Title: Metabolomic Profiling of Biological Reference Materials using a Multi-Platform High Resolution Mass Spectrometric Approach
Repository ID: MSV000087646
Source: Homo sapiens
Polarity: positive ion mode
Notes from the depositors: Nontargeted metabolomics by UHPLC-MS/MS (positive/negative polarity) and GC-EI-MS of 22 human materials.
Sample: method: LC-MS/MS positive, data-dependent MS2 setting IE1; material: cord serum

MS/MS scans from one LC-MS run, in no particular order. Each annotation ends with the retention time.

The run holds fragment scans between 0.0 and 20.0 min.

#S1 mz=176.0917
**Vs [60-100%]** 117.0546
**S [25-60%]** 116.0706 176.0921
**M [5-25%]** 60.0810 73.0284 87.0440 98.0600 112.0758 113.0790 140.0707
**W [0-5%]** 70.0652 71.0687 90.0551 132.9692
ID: C7H14NO4+; most likely C7H13NO4 as [M+H]+. No structure assigned. Likely class: Carboxylic acids and derivatives. Estimated probability 0.97. RT = 2.2 min.
Annotated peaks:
  60.0810: C3H10N+ loss of C4H4O4
  70.0652: C4H8N+ loss of C3H6O4
  73.0284: C3H5O2+ loss of C4H9NO2
  87.0440: C4H7O2+ loss of C3H7NO2
  90.0551: C3H8NO2+ loss of C4H6O2
  98.0600: C5H8NO+ loss of C2H6O3
  112.0758: C6H10NO+ loss of CH2O2 + H2O
  116.0706: C5H10NO2+ loss of C2H4O2
  117.0546: C5H9O3+ loss of C2H5NO
  140.0707: C7H10NO2+ loss of 2 H2O
  176.0921: C7H14NO4+ (precursor)
Chance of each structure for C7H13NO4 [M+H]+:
  Spermidic acid, O=C(O)CCCNCCC(=O)O (27%)
  CC(CC(=O)O)NC(C)C(=O)O (11%)
  none of these (62%)

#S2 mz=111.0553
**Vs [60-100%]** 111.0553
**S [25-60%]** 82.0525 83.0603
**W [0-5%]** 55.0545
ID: The ion is C5H7N2O+. Likely class: Azoles. Estimated probability 1.00. RT = 1.7 min.
Annotated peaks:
  55.0545: C4H7+ loss of CN2O
  83.0603: C4H7N2+ loss of CO
  111.0553: C5H7N2O+ (precursor)

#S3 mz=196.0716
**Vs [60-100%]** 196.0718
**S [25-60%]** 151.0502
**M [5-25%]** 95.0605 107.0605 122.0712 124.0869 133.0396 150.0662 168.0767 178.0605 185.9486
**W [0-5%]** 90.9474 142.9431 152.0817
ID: C8H10N3O3+; most likely C8H9N3O3 as [M+H]+. No structure assigned. Likely class: Carboxylic acids and derivatives. Estimated probability 0.78. RT = 2.2 min.
Annotated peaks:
  95.0605: C5H7N2+ loss of C3H3NO3
  107.0605: C6H7N2+ loss of C2H3NO3
  122.0712: C6H8N3+ loss of C2H2O3
  124.0869: C6H10N3+ loss of C2O3
  133.0396: C7H5N2O+ loss of CH5NO2
  150.0662: C7H8N3O+ loss of CH2O2
  151.0502: C7H7N2O2+ loss of CH3NO
  152.0817: C7H10N3O+ loss of CO2
  168.0767: C7H10N3O2+ loss of CO
  178.0605: C8H8N3O2+ loss of H2O
  196.0718: C8H10N3O3+ (precursor)

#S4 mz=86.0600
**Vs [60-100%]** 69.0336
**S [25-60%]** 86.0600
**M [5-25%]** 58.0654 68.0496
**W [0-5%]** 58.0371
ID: The ion is C4H8NO+. Estimated probability 1.00. RT = 1.7 min.
Annotated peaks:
  58.0654: C3H8N+ loss of CO
  68.0496: C4H6N+ loss of H2O
  69.0336: C4H5O+ loss of NH3
  86.0600: C4H8NO+ (precursor)

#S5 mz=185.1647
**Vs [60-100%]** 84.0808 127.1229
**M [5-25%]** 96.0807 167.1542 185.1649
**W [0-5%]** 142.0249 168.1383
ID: The ion is C10H21N2O+. Estimated probability 0.98. RT = 1.8 min.
Annotated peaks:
  84.0808: C5H10N+ loss of C5H11NO
  96.0807: C6H10N+ loss of C4H11NO
  127.1229: C7H15N2+ loss of C3H6O
  167.1542: C10H19N2+ loss of H2O
  185.1649: C10H21N2O+ (precursor)

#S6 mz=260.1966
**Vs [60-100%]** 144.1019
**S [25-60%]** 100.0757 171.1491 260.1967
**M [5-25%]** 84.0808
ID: C12H26N3O3+; most likely C12H25N3O3 as [M+H]+. No structure assigned. Likely class: Carboxylic acids and derivatives. Estimated probability 0.98. RT = 1.8 min.
Annotated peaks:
  84.0808: C5H10N+ loss of C7H16N2O3
  100.0757: C5H10NO+ loss of C7H16N2O2
  144.1019: C7H14NO2+ loss of C5H12N2O
  171.1491: C9H19N2O+ loss of C3H7NO2
  260.1967: C12H26N3O3+ (precursor)
Chance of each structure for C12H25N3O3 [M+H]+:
  CC(=O)NCCCNCCCCNCCC(=O)O (in silico) (22%)
  none of these (78%)

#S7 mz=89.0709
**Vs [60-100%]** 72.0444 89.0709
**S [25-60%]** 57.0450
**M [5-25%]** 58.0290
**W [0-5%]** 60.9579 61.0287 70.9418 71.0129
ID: The ion is C3H9N2O+. Possibly formed in the source. Estimated probability 1.00. RT = 2.3 min.
Annotated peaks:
  57.0450: C2H5N2+ loss of CH4O
  58.0290: C2H4NO+ loss of CH5N
  72.0444: C3H6NO+ loss of NH3
  89.0709: C3H9N2O+ (precursor)

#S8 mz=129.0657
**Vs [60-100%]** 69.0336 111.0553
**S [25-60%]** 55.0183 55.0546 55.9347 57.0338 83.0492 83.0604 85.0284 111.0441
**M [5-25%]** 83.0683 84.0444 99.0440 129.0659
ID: C5H9N2O2+; most likely C5H8N2O2 as [M+H]+. No structure assigned. Estimated probability 0.88. RT = 1.7 min.
Annotated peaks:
  55.0183: C3H3O+ loss of C2H6N2O
  55.0546: C4H7+ loss of CH2N2O2
  57.0338: C3H5O+ loss of C2H4N2O
  69.0336: C4H5O+ loss of CH4N2O
  83.0604: C4H7N2+ loss of CH2O2
  84.0444: C4H6NO+ loss of CH3NO
  85.0284: C4H5O2+ loss of CH4N2
  111.0553: C5H7N2O+ loss of H2O
  129.0659: C5H9N2O2+ (precursor)
Chance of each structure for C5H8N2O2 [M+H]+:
  2-(1H-imidazol-5-yl)ethane-1,1-diol, OC(O)Cc1cnc[nH]1 (44%)
  none of these (56%)

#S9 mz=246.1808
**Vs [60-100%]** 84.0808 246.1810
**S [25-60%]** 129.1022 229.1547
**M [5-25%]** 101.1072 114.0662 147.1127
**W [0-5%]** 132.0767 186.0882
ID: C11H24N3O3+; most likely C11H23N3O3 as [M+H]+. No structure assigned. Likely class: Carboxylic acids and derivatives. Estimated probability 0.97. RT = 2.4 min.
Annotated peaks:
  84.0808: C5H10N+ loss of C6H14N2O3
  101.1072: C5H13N2+ loss of C6H11NO3
  114.0662: C4H8N3O+ loss of C7H16O2
  129.1022: C6H13N2O+ loss of C5H11NO2
  147.1127: C6H15N2O2+ loss of C5H9NO
  229.1547: C11H21N2O3+ loss of NH3
  246.1810: C11H24N3O3+ (precursor)
Chance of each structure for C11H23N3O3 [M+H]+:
  Lysylvaline, CC(C)C(NC(=O)C(N)CCCCN)C(=O)O (30%)
  Valyllysine, CC(C)C(N)C(=O)NC(CCCCN)C(=O)O (5%)
  none of these (65%)

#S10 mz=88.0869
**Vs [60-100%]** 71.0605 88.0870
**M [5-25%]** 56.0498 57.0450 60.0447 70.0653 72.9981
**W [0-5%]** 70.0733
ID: C3H10N3+; most likely C3H9N3 as [M+H]+. No structure assigned. Estimated probability 0.97. RT = 2.3 min.
Annotated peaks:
  57.0450: C2H5N2+ loss of CH5N
  71.0605: C3H7N2+ loss of NH3
  88.0870: C3H10N3+ (precursor)

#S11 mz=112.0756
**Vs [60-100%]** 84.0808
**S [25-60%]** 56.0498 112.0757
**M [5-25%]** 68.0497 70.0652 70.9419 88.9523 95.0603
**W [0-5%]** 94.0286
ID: The ion is C6H10NO+. Estimated probability 1.00. RT = 2.3 min.
Annotated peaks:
  56.0498: C3H6N+ loss of C3H4O
  68.0497: C4H6N+ loss of C2H4O
  70.0652: C4H8N+ loss of C2H2O
  84.0808: C5H10N+ loss of CO
  112.0757: C6H10NO+ (precursor)
Chance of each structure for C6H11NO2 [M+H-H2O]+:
  Pipecolic acid, O=C(O)C1CCCCN1 (15%)
  cycloleucine, NC1(C(=O)O)CCCC1 (4%)
  none of these (81%)

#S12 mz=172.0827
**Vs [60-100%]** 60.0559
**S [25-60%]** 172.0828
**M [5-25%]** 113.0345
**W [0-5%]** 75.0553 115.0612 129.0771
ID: C5H10N5O2+; most likely C5H9N5O2 as [M+H]+. No structure assigned. Estimated probability 0.93. RT = 2.0 min.
Annotated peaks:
  113.0345: C4H5N2O2+ loss of CH5N3
  129.0771: C4H9N4O+ loss of HNCO
  172.0828: C5H10N5O2+ (precursor)

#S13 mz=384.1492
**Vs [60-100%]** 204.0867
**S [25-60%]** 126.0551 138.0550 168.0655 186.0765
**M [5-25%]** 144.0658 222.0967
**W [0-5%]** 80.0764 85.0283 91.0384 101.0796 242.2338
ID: [M+H]+ of C14H25NO11: Gal.beta.1-4GlcNAc, CC(=O)NC1C(O)OC(CO)C(OC2OC(CO)C(O)C(O)C2O)C1O, or an isomer much like it. Likely class: Organooxygen compounds. Estimated probability 0.99. RT = 2.0 min.
Annotated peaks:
  85.0283: C4H5O2+
  126.0551: C6H8NO2+
  138.0550: C7H8NO2+
  144.0658: C6H10NO3+
  168.0655: C8H10NO3+
  186.0765: C8H12NO4+ loss of C6H14O7
  204.0867: C8H14NO5+ loss of C6H12O6
  222.0967: C8H16NO6+ loss of C6H10O5
Chance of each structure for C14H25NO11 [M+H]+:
  Gal.beta.1-4GlcNAc, CC(=O)NC1C(O)OC(CO)C(OC2OC(CO)C(O)C(O)C2O)C1O (27%)
  Glycan Lacto-N-biose, CC(=O)NC1C(O)OC(CO)C(O)C1OC1OC(CO)C(O)C(O)C1O (14%)
  beta-Galp-(1->6)-GlcNAcp, CC(=O)NC1C(O)OC(COC2OC(CO)C(O)C(O)C2O)C(O)C1O (7%)
  beta-GalpNAc-(1->2)-Galp, CC(=O)NC1C(OC2C(O)OC(CO)C(O)C2O)OC(CO)C(O)C1O (3%)
  none of these (49%)

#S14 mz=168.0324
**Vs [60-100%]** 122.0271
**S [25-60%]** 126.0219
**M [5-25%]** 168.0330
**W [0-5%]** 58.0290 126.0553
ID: C4H10NO4S+; most likely C4H9NO4S as [M+H]+. No structure assigned. Estimated probability 0.88. RT = 2.2 min.
Annotated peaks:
  58.0290: C2H4NO+ loss of C2H6O3S
  122.0271: C3H8NO2S+ loss of CH2O2
  126.0219: C2H8NO3S+ loss of C2H2O
  168.0330: C4H10NO4S+ (precursor)

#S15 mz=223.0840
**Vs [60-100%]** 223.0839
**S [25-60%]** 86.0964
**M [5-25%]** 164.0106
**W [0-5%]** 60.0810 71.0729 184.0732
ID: C7H16N2O4P+; most likely C7H16N2O4P as [M]+. No structure assigned. Estimated probability 0.95. RT = 1.9 min.
Annotated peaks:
  60.0810: C3H10N+ loss of C4H6NO4P
  86.0964: C5H12N+ loss of C2H4NO4P
  164.0106: C4H7NO4P+ loss of C3H9N
  184.0732: C5H15NO4P+ loss of C2HN
  223.0839: C7H16N2O4P+ (precursor)
Chance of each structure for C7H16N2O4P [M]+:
  C[N+](C)(C)CCOP(=O)(O)OCC#N (in silico) (23%)
  none of these (77%)

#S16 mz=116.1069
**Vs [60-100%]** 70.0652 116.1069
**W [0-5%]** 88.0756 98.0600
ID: The ion is C6H14NO+. Estimated probability 1.00. RT = 1.7 min.
Annotated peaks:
  70.0652: C4H8N+ loss of C2H6O
  116.1069: C6H14NO+ (precursor)

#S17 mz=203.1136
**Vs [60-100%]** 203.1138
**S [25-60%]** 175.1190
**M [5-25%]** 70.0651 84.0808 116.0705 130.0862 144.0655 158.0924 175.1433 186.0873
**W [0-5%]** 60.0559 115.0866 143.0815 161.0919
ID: The ion is C7H15N4O3+. Likely class: Carboxylic acids and derivatives. Estimated probability 1.00. RT = 2.5 min.
Annotated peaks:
  70.0651: C4H8N+ loss of C3H7N3O3
  84.0808: C5H10N+ loss of C2H5N3O3
  115.0866: C5H11N2O+ loss of C2H4N2O2
  116.0705: C5H10NO2+ loss of C2H5N3O
  130.0862: C6H12NO2+ loss of CH3N3O
  143.0815: C6H11N2O2+ loss of CH4N2O
  144.0655: C6H10NO3+ loss of CH5N3
  158.0924: C6H12N3O2+ loss of CH3NO
  161.0919: C6H13N2O3+ loss of CH2N2
  175.1190: C6H15N4O2+ loss of CO
  186.0873: C7H12N3O3+ loss of NH3
  203.1138: C7H15N4O3+ (precursor)

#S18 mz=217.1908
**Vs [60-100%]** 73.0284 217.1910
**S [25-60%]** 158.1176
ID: The ion is C11H25N2O2+. Estimated probability 0.97. RT = 2.5 min.
Annotated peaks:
  73.0284: C3H5O2+ loss of C8H20N2
  158.1176: C8H16NO2+ loss of C3H9N
  217.1910: C11H25N2O2+ (precursor)
Chance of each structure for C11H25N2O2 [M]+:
  CCC(C)C(N)C(=O)OCC[N+](C)(C)C (in silico) (7%)
  CC(C)CC(N)C(=O)OCC[N+](C)(C)C (in silico) (6%)
  none of these (87%)

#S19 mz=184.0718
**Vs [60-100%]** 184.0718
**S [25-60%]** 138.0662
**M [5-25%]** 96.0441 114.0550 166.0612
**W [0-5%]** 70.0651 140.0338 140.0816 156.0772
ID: C7H10N3O3+; most likely C7H9N3O3 as [M+H]+. No structure assigned. Estimated probability 0.96. RT = 2.4 min.
Annotated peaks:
  96.0441: C5H6NO+ loss of C2H4N2O2
  114.0550: C5H8NO2+ loss of C2H2N2O
  138.0662: C6H8N3O+ loss of CH2O2
  140.0816: C6H10N3O+ loss of CO2
  156.0772: C6H10N3O2+ loss of CO
  166.0612: C7H8N3O2+ loss of H2O
  184.0718: C7H10N3O3+ (precursor)

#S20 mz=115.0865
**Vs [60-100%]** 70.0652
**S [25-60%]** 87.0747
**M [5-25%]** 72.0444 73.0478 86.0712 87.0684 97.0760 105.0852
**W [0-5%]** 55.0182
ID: C5H11N2O+; most likely C5H10N2O as [M+H]+. No structure assigned. Likely class: Carboxylic acids and derivatives. Estimated probability 0.93. RT = 1.8 min.
Annotated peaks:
  70.0652: C4H8N+ loss of CH3NO
  72.0444: C3H6NO+ loss of C2H5N
  97.0760: C5H9N2+ loss of H2O
Chance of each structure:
  Ornithine, NCCCC(N)C(=O)O as [M+H-H2O]+ (12%)
  prolinamide, NC(=O)C1CCCN1 as [M+H]+ (9%)
  3-aminopiperidin-2-one, NC1CCCNC1=O as [M+H]+ (8%)
  none of these (71%)

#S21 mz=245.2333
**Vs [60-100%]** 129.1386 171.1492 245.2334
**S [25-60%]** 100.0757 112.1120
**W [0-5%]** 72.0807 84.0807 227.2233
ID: N1-acetylspermine, C12H28N4O, [M+H]+, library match (level 2). SMILES CC(O)=NCCCNCCCCNCCCN. (Organic acids and derivatives > Carboxylic acids and derivatives). RT = 2.4 min.
Annotated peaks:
  72.0807: C4H10N+ loss of C8H19N3O
  84.0807: C5H10N+ loss of C7H19N3O
  100.0757: C5H10NO+ (piece *CCCN=C(C)O)
  112.1120: C7H14N+ loss of C5H15N3O
  129.1386: C7H17N2+ (piece *CCCCNCCCN)
  171.1492: C9H19N2O+ (piece *CCCCNCCCN=C(C)O)
  227.2233: C12H27N4+ loss of H2O
  245.2334: C12H29N4O+ (precursor)

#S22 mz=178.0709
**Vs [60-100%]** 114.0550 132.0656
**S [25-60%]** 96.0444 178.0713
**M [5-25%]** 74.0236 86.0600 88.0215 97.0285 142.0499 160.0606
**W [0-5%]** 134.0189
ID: The ion is C6H12NO5+. Likely class: Carboxylic acids and derivatives. Estimated probability 1.00. RT = 2.0 min.
Annotated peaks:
  74.0236: C2H4NO2+ loss of C4H8O3
  86.0600: C4H8NO+ loss of C2H4O4
  96.0444: C5H6NO+ loss of CH6O4
  97.0285: C5H5O2+ loss of CH7NO3
  114.0550: C5H8NO2+ loss of CH2O2 + H2O
  132.0656: C5H10NO3+ loss of CH2O2
  142.0499: C6H8NO3+ loss of 2 H2O
  160.0606: C6H10NO4+ loss of H2O
  178.0713: C6H12NO5+ (precursor)

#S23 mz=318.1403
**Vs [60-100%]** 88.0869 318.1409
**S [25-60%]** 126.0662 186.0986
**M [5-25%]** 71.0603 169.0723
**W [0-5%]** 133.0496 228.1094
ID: Formula only (level 4): C11H19N5O6, [M+H]+. RT = 2.0 min.
Annotated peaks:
  71.0603: C3H7N2+
  88.0869: C3H10N3+
  126.0662: C5H8N3O+ loss of C6H12N2O5
  133.0496: C5H9O4+ loss of C6H11N5O2
  169.0723: C6H9N4O2+ loss of C5H11NO4
  186.0986: C6H12N5O2+ loss of C5H8O4
  228.1094: C8H14N5O3+ loss of C3H6O3
  318.1409: C11H20N5O6+ (precursor)

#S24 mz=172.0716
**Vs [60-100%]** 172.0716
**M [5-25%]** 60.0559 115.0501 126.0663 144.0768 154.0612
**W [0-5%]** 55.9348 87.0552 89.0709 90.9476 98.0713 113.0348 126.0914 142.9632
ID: C6H10N3O3+; most likely C6H9N3O3 as [M+H]+. No structure assigned. Estimated probability 0.70. RT = 1.9 min.
Annotated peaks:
  87.0552: C3H7N2O+ loss of C3H3NO2
  89.0709: C3H9N2O+ loss of C3HNO2
  98.0713: C4H8N3+ loss of C2H2O3
  113.0348: C4H5N2O2+ loss of C2H5NO
  115.0501: C4H7N2O2+ loss of C2H3NO
  126.0663: C5H8N3O+ loss of CH2O2
  144.0768: C5H10N3O2+ loss of CO
  154.0612: C6H8N3O2+ loss of H2O
  172.0716: C6H10N3O3+ (precursor)
Chance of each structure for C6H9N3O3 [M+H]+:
  N=C1NC(=O)CCC(C(=O)O)N1 (in silico) (8%)
  CN1C(=N)NC(=O)C1CC(=O)O (in silico) (5%)
  1,4,7-triazonane-2,5,8-trione, O=C1CNC(=O)CNC(=O)CN1 (4%)
  none of these (83%)

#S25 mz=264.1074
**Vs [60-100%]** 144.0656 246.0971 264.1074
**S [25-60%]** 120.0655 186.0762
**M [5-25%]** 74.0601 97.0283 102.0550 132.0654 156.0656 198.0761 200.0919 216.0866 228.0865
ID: The ion is C10H18NO7+. Estimated probability 0.98. RT = 1.8 min.
Annotated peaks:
  74.0601: C3H8NO+ loss of C7H10O6
  97.0283: C5H5O2+ loss of C5H13NO5
  102.0550: C4H8NO2+ loss of C6H10O5
  120.0655: C4H10NO3+ loss of C6H8O4
  132.0654: C5H10NO3+ loss of C5H8O4
  144.0656: C6H10NO3+ loss of C4H8O4
  156.0656: C7H10NO3+ loss of C3H8O4
  186.0762: C8H12NO4+ loss of C2H6O3
  198.0761: C9H12NO4+ loss of CH6O3
  200.0919: C9H14NO4+ loss of CH2O2 + H2O
  216.0866: C9H14NO5+ loss of CH4O2
  228.0865: C10H14NO5+ loss of 2 H2O
  246.0971: C10H16NO6+ loss of H2O
  264.1074: C10H18NO7+ (precursor)

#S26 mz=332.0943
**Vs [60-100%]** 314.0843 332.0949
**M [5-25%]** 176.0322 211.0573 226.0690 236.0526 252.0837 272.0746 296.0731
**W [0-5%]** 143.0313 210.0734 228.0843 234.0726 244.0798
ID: C11H19NO9, seen as [M+Na]+. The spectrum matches N-acetylneuraminate, CC(=O)NC1C(O)CC(O)(C(=O)O)OC1C(O)C(O)CO (MSI level 2). Compound class: Organooxygen compounds. RT = 1.9 min.
Annotated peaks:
  143.0313: C4H8NaO4+ loss of C7H11NO5
  210.0734: C8H13NNaO4+ loss of C3H6O5
  211.0573: C8H12NaO5+ loss of C3H7NO4
  226.0690: C8H13NNaO5+ loss of C3H6O4
  228.0843: C8H15NNaO5+ loss of C3H4O4
  244.0798: C8H15NNaO6+ loss of C3H4O3
  252.0837: C10H15NNaO5+ loss of CH4O4
  272.0746: C9H15NNaO7+ loss of C2H4O2
  314.0843: C11H17NNaO8+ loss of H2O
  332.0949: C11H19NNaO9+ (precursor)

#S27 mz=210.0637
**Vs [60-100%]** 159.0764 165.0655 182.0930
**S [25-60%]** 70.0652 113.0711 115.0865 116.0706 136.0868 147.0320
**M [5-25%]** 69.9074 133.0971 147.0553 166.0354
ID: C6H13ClN3O3+; most likely C6H12ClN3O3 as [M+H]+. No structure assigned. Likely class: Carboxylic acids and derivatives. Estimated probability 0.90. RT = 2.4 min.
Annotated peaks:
  70.0652: C4H8N+ loss of C2H5ClN2O3
  113.0711: C5H9N2O+ loss of CH4ClNO2
  115.0865: C5H11N2O+ loss of CH2ClNO2
  116.0706: C5H10NO2+ loss of CH3ClN2O
  133.0971: C5H13N2O2+ loss of CClNO
  147.0320: C5H8ClN2O+ loss of CH5NO2
  159.0764: C6H11N2O3+ loss of H2ClN
Chance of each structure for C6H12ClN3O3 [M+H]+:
  NC(CCCNC(=O)NCl)C(=O)O (in silico) (23%)
  none of these (77%)

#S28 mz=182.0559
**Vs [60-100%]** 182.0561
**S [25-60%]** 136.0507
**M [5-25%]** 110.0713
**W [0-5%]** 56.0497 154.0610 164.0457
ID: The ion is C7H8N3O3+. Estimated probability 0.99. RT = 2.1 min.
Annotated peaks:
  110.0713: C5H8N3+ loss of C2O3
  136.0507: C6H6N3O+ loss of CH2O2
  154.0610: C6H8N3O2+ loss of CO
  164.0457: C7H6N3O2+ loss of H2O
  182.0561: C7H8N3O3+ (precursor)
Chance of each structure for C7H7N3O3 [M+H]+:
  O=C(O)C1Cc2cncn2C(=O)N1 (12%)
  4-(1H-imidazol-5-ylmethyl)-1,3-oxazolidine-2,5-dione, O=C1NC(Cc2cnc[nH]2)C(=O)O1 (5%)
  none of these (83%)

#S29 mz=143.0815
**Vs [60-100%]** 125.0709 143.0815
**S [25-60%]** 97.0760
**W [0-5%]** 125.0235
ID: C6H11N2O2+; most likely C6H10N2O2 as [M+H]+. No structure assigned. Estimated probability 0.94. RT = 1.9 min.
Annotated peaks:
  97.0760: C5H9N2+ loss of CH2O2
  125.0709: C6H9N2O+ loss of H2O
  143.0815: C6H11N2O2+ (precursor)
Chance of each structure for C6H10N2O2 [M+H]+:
  [5-(hydrazinylmethyl)furan-2-yl]methanol, NNCc1ccc(CO)o1 (10%)
  1-(1-methylimidazol-4-yl)ethane-1,2-diol, Cn1cnc(C(O)CO)c1 (9%)
  none of these (81%)

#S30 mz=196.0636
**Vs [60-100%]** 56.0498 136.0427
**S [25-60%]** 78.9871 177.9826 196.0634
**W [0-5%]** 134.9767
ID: C6H14NO4S+; most likely C6H13NO4S as [M+H]+. No structure assigned. Likely class: Carboxylic acids and derivatives. Estimated probability 0.99. RT = 2.4 min.
Annotated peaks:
  56.0498: C3H6N+ loss of C3H8O4S
  136.0427: C4H10NO2S+ loss of C2H4O2
  196.0634: C6H14NO4S+ (precursor)
Chance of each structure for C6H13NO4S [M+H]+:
  methyl 2-amino-4-methylsulfonylbutanoate, COC(=O)C(N)CCS(C)(=O)=O (43%)
  none of these (57%)
